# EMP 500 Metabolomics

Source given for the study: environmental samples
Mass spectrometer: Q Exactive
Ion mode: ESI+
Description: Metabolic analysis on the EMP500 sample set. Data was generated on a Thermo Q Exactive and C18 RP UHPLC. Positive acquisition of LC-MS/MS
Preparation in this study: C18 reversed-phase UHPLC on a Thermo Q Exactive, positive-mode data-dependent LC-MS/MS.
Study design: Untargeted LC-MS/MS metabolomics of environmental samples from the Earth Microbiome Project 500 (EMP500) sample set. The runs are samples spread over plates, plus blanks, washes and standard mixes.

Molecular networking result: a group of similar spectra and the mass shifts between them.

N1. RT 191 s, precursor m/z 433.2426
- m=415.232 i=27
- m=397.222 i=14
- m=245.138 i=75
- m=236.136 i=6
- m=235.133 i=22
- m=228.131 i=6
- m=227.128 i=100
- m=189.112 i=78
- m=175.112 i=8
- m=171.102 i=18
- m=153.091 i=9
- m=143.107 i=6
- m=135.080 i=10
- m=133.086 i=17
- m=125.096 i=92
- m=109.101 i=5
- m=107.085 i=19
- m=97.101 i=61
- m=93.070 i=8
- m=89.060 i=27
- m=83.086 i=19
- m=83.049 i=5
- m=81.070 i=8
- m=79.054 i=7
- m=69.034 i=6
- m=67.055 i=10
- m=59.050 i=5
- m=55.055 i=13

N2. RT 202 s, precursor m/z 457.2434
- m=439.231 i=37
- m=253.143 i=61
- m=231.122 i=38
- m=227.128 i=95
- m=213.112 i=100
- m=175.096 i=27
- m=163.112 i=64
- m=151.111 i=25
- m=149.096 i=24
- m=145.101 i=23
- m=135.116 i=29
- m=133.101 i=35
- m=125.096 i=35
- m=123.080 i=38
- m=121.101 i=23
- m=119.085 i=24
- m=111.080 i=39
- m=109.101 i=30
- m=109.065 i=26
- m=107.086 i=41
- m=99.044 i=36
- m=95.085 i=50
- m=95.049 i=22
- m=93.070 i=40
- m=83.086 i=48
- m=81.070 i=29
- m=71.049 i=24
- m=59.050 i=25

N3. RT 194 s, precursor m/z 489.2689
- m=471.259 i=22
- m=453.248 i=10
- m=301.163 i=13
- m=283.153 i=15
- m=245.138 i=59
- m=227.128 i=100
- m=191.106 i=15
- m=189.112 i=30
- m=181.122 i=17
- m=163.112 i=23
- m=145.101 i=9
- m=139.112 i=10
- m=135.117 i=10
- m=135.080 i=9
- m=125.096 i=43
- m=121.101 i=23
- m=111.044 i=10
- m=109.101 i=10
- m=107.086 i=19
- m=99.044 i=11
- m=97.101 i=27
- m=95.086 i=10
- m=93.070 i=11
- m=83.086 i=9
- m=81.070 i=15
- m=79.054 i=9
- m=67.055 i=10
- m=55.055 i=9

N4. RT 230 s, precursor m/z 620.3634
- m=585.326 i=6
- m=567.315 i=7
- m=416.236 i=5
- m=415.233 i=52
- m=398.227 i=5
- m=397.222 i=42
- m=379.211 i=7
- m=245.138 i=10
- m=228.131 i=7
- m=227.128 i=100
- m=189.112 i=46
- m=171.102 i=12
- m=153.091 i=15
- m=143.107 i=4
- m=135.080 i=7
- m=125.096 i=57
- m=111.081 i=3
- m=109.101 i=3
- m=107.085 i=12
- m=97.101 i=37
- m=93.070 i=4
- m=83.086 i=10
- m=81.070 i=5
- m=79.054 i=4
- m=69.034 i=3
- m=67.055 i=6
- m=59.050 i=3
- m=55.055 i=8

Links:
N4 = N1 +C9H17NO3 (187.121)
N3 = N1 +C3H4O (56.026)
N3 = N2 +CH4O (32.025)

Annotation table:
N1: Assigned ions: 227.128 C12H19O4+, 189.112 C9H17O4+, 125.096 C8H13O+. Best ion formula, uncertain: C21H37O9+.
N4: Fragments: 415.233 C21H35O8+, 227.128 C12H19O4+, 125.096 C8H13O+. Best ion formula, uncertain: C30H54NO12+.
N3: Ion formula C24H41O10+; adduct and structure open. Confidence 0.98.
N2: Best ion formula, uncertain: C23H37O9+. This ion alone may not settle the call.
